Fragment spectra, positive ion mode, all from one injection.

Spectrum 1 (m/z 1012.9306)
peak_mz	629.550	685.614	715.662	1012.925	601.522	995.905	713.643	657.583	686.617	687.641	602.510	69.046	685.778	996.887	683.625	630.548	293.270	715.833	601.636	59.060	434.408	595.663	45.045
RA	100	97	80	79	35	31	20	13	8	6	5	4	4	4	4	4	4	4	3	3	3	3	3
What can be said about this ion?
Lipid: TG 62:4 (C65H118O6, [M+NH4]+). Observed at 11.9 min.
Fragment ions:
  601.522 = C39H69O4+
  629.550 = C41H73O4+
  657.583 = C43H77O4+
  685.614 = C45H81O4+
  713.643 = C47H85O4+
  715.662 = C47H87O4+
  995.905 = C65H119O6+ loss of NH3
  1012.925 = C65H122NO6+ (precursor)

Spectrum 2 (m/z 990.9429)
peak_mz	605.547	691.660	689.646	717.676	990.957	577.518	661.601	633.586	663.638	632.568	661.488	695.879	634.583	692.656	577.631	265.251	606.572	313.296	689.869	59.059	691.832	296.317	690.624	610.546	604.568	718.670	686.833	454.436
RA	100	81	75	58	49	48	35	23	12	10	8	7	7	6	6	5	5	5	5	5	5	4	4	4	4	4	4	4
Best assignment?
Composition C63H124NO6+; not identified further. Class: Glycerolipids. Observed at 12.1 min.
Fragment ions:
  577.518 = C37H69O4+
  577.631 = C40H81O+
  604.568 = C39H74NO3+
  605.547 = C39H73O4+
  633.586 = C41H77O4+
  661.601 = C42H79NO4+•
  689.646 = C45H85O4+
  691.660 = C45H87O4+
  692.656 = C44H86NO4+
  717.676 = C47H89O4+
  718.670 = C46H88NO4+

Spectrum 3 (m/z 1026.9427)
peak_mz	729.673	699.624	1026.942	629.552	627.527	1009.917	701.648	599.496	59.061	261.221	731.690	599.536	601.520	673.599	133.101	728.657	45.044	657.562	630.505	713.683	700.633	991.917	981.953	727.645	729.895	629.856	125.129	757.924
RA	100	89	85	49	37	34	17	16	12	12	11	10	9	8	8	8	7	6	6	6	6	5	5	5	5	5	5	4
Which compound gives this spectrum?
Composition C66H124NO6+; not identified further. Class: Glycerolipids. Observed at 12.0 min.
Fragment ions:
  133.101 = C10H13+
  261.221 = C18H29O+
  601.520 = C39H69O4+
  627.527 = C40H69NO4+•
  629.552 = C41H73O4+
  701.648 = C46H85O4+
  713.683 = C48H89O3+
  728.657 = C47H86NO4+
  729.673 = C48H89O4+
  731.690 = C48H91O4+
  1009.917 = C66H121O6+ loss of NH3
  1026.942 = C66H124NO6+ (precursor)

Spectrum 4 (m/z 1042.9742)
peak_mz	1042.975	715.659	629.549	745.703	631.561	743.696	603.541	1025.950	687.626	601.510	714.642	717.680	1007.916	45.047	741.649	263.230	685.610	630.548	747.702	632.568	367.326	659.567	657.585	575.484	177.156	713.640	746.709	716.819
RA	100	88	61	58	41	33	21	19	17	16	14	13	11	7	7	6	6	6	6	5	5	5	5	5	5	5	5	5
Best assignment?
Composition C67H128NO6+; not identified further. Class: Glycerolipids. Observed at 12.1 min.
Fragment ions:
  601.510 = C38H67NO4+•
  629.549 = C41H73O4+
  630.548 = C40H72NO4+
  657.585 = C43H77O4+
  685.610 = C45H81O4+
  687.626 = C45H83O4+
  714.642 = C46H84NO4+
  715.659 = C47H87O4+
  717.680 = C47H89O4+
  743.696 = C49H91O4+
  1025.950 = C67H125O6+ loss of NH3
  1042.975 = C67H128NO6+ (precursor)

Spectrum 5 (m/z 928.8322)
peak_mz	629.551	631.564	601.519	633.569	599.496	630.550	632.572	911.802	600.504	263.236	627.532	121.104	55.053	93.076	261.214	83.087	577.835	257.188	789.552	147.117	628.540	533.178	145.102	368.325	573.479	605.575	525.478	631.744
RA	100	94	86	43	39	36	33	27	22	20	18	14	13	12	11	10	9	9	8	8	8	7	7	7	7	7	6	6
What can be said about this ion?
Composition C59H110NO6+; not identified further. Class: Glycerolipids. Observed at 12.1 min.
Fragment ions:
  145.102 = C11H13+
  147.117 = C11H15+
  263.236 = C18H31O+
  601.519 = C39H69O4+
  627.532 = C41H71O4+
  629.551 = C41H73O4+
  630.550 = C40H72NO4+
  631.564 = C41H75O4+
  632.572 = C41H76O4+•
  633.569 = C40H75NO4+•
  911.802 = C59H107O6+ loss of NH3

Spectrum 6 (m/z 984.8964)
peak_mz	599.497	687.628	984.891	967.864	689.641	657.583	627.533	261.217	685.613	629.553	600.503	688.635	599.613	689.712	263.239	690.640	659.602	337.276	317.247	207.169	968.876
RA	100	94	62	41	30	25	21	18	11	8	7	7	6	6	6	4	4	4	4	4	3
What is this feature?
Level 3: TG 60:4 | C63H114O6 | [M+NH4]+. Observed at 11.8 min.
Fragment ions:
  263.239 = C18H31O+
  599.613 = C42H79O+
  627.533 = C41H71O4+
  629.553 = C41H73O4+
  657.583 = C43H77O4+
  659.602 = C43H79O4+
  685.613 = C45H81O4+
  687.628 = C45H83O4+
  689.641 = C45H85O4+
  690.640 = C44H84NO4+
  967.864 = C63H115O6+ loss of NH3
  984.891 = C63H118NO6+ (precursor)

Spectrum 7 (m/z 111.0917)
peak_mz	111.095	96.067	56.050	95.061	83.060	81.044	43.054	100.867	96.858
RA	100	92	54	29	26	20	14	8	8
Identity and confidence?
Putatively 2-Ethyl-4-methyl-1H-imidazole (C6H10N2, [M+H]+): c1(CC)nc(C)c[nH]1. Belongs to Organoheterocyclic compounds / Azoles. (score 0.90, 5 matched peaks). Observed at 12.0 min.
Fragment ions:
  56.050 = C3H6N+ loss of C3H5N
  81.044 = C4H5N2+ loss of C2H6
  83.060 = C4H7N2+ loss of C2H4
  95.061 = C5H7N2+ loss of CH4

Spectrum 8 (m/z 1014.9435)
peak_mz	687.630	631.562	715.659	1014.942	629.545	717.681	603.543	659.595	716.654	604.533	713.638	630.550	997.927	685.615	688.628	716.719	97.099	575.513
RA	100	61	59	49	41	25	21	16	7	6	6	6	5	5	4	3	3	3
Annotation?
Composition C65H124NO6+; not identified further. Class: Glycerolipids. Observed at 12.0 min.
Fragment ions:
  604.533 = C38H70NO4+
  659.595 = C43H79O4+
  685.615 = C45H81O4+
  687.630 = C45H83O4+
  688.628 = C44H82NO4+
  715.659 = C47H87O4+
  716.654 = C46H86NO4+
  717.681 = C47H89O4+
  1014.942 = C65H124NO6+ (precursor)

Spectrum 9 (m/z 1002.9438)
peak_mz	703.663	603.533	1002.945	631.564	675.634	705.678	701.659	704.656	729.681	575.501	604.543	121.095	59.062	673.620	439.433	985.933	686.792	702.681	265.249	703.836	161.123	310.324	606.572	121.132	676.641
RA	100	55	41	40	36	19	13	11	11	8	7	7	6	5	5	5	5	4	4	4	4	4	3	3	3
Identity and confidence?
Level 3: TG 61:2 | C64H120O6 | [M+NH4]+. Observed at 12.1 min.
Fragment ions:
  439.433 = C32H55+
  575.501 = C37H67O4+
  603.533 = C39H71O4+
  631.564 = C41H75O4+
  675.634 = C44H83O4+
  702.681 = C46H88NO3+
  703.663 = C46H87O4+
  704.656 = C45H86NO4+
  705.678 = C46H89O4+
  729.681 = C48H89O4+
  1002.945 = C64H124NO6+ (precursor)

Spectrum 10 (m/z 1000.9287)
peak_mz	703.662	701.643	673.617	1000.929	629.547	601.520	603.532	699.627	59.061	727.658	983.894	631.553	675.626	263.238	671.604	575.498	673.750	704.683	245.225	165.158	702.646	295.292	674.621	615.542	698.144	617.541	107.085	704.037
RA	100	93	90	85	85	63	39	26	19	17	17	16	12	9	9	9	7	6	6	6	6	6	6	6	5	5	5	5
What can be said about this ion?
triacylglycerol; TG 61:3; C64H118O6; [M+NH4]+. Observed at 12.0 min.
Fragment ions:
  245.225 = C18H29+
  263.238 = C18H31O+
  601.520 = C39H69O4+
  603.532 = C39H71O4+
  629.547 = C41H73O4+
  631.553 = C40H73NO4+•
  673.617 = C44H81O4+
  675.626 = C44H83O4+
  699.627 = C46H83O4+
  701.643 = C46H85O4+
  703.662 = C46H87O4+
  727.658 = C48H87O4+
  1000.929 = C64H122NO6+ (precursor)

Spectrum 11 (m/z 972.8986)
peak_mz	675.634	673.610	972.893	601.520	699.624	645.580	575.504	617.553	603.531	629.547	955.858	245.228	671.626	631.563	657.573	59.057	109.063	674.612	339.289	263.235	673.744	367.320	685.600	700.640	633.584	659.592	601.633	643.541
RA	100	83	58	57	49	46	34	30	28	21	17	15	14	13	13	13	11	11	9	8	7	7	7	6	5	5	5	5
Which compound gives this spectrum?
[M+NH4]+ of TG 59:3, C62H114O6 (rule-based lipid annotation). Only the total of carbons and double bonds is known. Observed at 11.8 min.
Fragment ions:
  339.289 = C21H39O3+
  367.320 = C23H43O3+
  575.504 = C37H67O4+
  601.520 = C39H69O4+
  617.553 = C40H73O4+
  629.547 = C41H73O4+
  633.584 = C41H77O4+
  645.580 = C42H77O4+
  657.573 = C42H75NO4+•
  671.626 = C44H81NO3+•
  673.610 = C44H81O4+
  675.634 = C44H83O4+
  972.893 = C62H118NO6+ (precursor)

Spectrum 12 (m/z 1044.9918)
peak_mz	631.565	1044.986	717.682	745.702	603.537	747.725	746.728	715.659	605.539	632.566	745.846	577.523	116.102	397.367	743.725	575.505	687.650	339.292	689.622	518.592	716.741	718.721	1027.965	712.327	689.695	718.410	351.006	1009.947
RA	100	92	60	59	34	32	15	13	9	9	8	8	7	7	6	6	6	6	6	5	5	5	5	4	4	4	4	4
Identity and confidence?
C67H130NO6+; most likely C67H126O6 as [M+NH4]+. No structure assigned. Class: Glycerolipids. Observed at 12.2 min.
Fragment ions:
  339.292 = C21H39O3+
  397.367 = C25H49O3+
  575.505 = C37H67O4+
  577.523 = C37H69O4+
  603.537 = C39H71O4+
  631.565 = C41H75O4+
  687.650 = C42H87O6+
  715.659 = C47H87O4+
  743.725 = C50H95O3+
  747.725 = C49H95O4+
  1027.965 = C67H127O6+ loss of NH3
  1044.986 = C67H130NO6+ (precursor)

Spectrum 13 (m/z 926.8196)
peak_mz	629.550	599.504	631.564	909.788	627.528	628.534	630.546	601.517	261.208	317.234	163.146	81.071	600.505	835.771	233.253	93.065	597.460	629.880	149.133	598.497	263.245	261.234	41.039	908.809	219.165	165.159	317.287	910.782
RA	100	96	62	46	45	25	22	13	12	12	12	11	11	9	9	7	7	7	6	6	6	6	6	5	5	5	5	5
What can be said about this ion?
Composition C59H108NO6+; not identified further. Class: Glycerolipids. Observed at 12.2 min.
Fragment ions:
  41.039 = C3H5+
  81.071 = C6H9+
  149.133 = C11H17+
  261.208 = C14H29O4+
  317.234 = C17H33O5+
  599.504 = C39H67O4+
  601.517 = C39H69O4+
  628.534 = C40H70NO4+
  629.550 = C41H73O4+
  630.546 = C40H72NO4+
  631.564 = C41H75O4+
  835.771 = C53H103O6+ loss of C6H5N
  908.809 = C59H106NO5+ loss of H2O
  909.788 = C59H105O6+ loss of NH3
  910.782 = C58H104NO6+ loss of CH4

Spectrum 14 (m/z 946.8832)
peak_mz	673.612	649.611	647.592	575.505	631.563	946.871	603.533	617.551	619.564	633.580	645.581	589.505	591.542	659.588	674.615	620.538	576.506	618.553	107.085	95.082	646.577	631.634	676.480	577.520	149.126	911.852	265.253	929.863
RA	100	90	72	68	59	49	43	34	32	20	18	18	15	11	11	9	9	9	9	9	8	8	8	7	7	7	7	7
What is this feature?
Lipid: TG 57:2 (C60H112O6, [M+NH4]+). Observed at 11.9 min.
Fragment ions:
  107.085 = C8H11+
  265.253 = C18H33O+
  575.505 = C37H67O4+
  577.520 = C37H69O4+
  589.505 = C37H67NO4+•
  603.533 = C39H71O4+
  617.551 = C40H73O4+
  619.564 = C40H75O4+
  631.563 = C41H75O4+
  633.580 = C41H77O4+
  645.581 = C42H77O4+
  646.577 = C41H76NO4+
  649.611 = C42H81O4+
  659.588 = C42H77NO4+•
  673.612 = C44H81O4+
  946.871 = C60H116NO6+ (precursor)

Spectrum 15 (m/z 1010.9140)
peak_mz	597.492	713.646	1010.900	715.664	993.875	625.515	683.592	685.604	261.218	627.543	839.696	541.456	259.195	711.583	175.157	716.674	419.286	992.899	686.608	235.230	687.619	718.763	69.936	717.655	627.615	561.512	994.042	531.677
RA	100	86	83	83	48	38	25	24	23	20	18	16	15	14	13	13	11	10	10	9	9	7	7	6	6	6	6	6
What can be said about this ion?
Composition C65H120NO6+; not identified further. Class: Glycerolipids. Observed at 11.9 min.
Fragment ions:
  259.195 = C17H25NO+•
  561.512 = C33H69O6+
  597.492 = C39H65O4+
  685.604 = C44H79NO4+•
  711.583 = C45H77NO5+•
  713.646 = C47H85O4+
  715.664 = C47H87O4+
  716.674 = C43H90NO6+
  992.899 = C65H118NO5+ loss of H2O
  1010.900 = C65H120NO6+ (precursor)

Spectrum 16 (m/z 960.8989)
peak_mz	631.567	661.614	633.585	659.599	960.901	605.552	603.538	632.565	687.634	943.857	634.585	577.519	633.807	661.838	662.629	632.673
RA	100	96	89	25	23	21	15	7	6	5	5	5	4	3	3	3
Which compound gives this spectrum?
triacylglycerol; TG 58:2; C61H114O6; [M+NH4]+. Only the total of carbons and double bonds is known. Observed at 11.9 min.
Fragment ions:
  577.519 = C37H69O4+
  603.538 = C39H71O4+
  605.552 = C39H73O4+
  631.567 = C41H75O4+
  632.565 = C40H74NO4+
  633.585 = C41H77O4+
  659.599 = C43H79O4+
  661.614 = C43H81O4+
  960.901 = C61H118NO6+ (precursor)

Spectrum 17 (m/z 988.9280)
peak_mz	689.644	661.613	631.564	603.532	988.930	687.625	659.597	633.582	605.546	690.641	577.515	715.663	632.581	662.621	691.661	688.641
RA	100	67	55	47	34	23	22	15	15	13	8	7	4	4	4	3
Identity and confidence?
Lipid: TG 60:2 (C63H118O6, [M+NH4]+). Only the total of carbons and double bonds is known. Observed at 12.0 min.
Fragment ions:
  603.532 = C39H71O4+
  631.564 = C41H75O4+
  633.582 = C41H77O4+
  659.597 = C43H79O4+
  661.613 = C43H81O4+
  689.644 = C45H85O4+
  690.641 = C44H84NO4+
  715.663 = C47H87O4+
  988.930 = C63H122NO6+ (precursor)

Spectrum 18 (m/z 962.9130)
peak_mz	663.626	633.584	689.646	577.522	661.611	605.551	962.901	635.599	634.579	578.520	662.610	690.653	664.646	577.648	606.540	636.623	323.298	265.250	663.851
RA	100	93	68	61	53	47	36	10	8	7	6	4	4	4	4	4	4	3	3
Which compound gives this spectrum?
Lipid: TG 58:1 (C61H116O6, [M+NH4]+). Observed at 12.0 min.
Fragment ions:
  577.522 = C37H69O4+
  605.551 = C39H73O4+
  633.584 = C41H77O4+
  634.579 = C40H76NO4+
  635.599 = C41H79O4+
  661.611 = C43H81O4+
  662.610 = C42H80NO4+
  663.626 = C43H83O4+
  689.646 = C45H85O4+

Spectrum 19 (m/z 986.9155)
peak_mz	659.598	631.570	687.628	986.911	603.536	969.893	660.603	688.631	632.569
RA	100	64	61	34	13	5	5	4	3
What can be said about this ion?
Lipid: TG 60:3 (C63H116O6, [M+NH4]+). Sum composition; the individual chains are not resolved. Observed at 11.9 min.
Fragment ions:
  603.536 = C39H71O4+
  631.570 = C41H75O4+
  659.598 = C43H79O4+
  687.628 = C45H83O4+
  986.911 = C63H120NO6+ (precursor)

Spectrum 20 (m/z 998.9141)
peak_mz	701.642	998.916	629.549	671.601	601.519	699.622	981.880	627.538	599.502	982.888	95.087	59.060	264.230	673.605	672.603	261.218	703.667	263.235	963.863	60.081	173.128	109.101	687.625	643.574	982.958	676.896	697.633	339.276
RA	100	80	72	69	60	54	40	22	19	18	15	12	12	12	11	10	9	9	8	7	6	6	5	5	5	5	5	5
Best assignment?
Lipid: TG 61:4 (C64H116O6, [M+NH4]+). Sum composition; the individual chains are not resolved. Observed at 11.9 min.
Fragment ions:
  109.101 = C8H13+
  599.502 = C39H67O4+
  601.519 = C39H69O4+
  627.538 = C41H71O4+
  629.549 = C41H73O4+
  671.601 = C44H79O4+
  687.625 = C45H83O4+
  697.633 = C43H85O6+
  701.642 = C46H85O4+
  981.880 = C64H117O6+ loss of NH3
  982.888 = C64H118O6+•
  998.916 = C64H120NO6+ (precursor)

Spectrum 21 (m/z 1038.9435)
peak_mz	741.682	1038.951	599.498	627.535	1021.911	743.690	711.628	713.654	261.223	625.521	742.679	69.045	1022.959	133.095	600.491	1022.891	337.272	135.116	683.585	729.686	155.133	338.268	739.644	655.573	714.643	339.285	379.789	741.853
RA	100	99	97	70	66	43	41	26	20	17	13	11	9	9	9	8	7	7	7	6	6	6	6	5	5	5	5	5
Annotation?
Composition C67H124NO6+; not identified further. Class: Glycerolipids. Observed at 11.9 min.
Fragment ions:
  261.223 = C18H29O+
  338.268 = C20H36NO3+
  625.521 = C41H69O4+
  627.535 = C41H71O4+
  711.628 = C47H83O4+
  714.643 = C46H84NO4+
  743.690 = C49H91O4+
  1021.911 = C67H121O6+ loss of NH3
  1038.951 = C67H124NO6+ (precursor)

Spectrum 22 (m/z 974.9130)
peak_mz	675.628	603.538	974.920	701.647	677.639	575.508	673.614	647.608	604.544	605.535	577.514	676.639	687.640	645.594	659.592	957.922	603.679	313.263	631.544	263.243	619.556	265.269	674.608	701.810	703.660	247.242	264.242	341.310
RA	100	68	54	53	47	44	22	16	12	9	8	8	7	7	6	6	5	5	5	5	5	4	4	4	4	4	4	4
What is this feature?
Level 3: TG 59:2 | C62H116O6 | [M+NH4]+. Observed at 12.0 min.
Fragment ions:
  575.508 = C37H67O4+
  603.538 = C39H71O4+
  603.679 = C43H87+
  673.614 = C44H81O4+
  674.608 = C43H80NO4+
  675.628 = C44H83O4+
  701.647 = C46H85O4+
  703.660 = C46H87O4+
  974.920 = C62H120NO6+ (precursor)

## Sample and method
Organism: Arabidopsis thaliana
Method: Q-TOF positive MS/MS
Genotype: transgenic line 111 (introduced gene)
Title: Metabolomics Workbench ST000320 - GNPS - Single treatment gene impact on Arabidopsis metabolites
MassIVE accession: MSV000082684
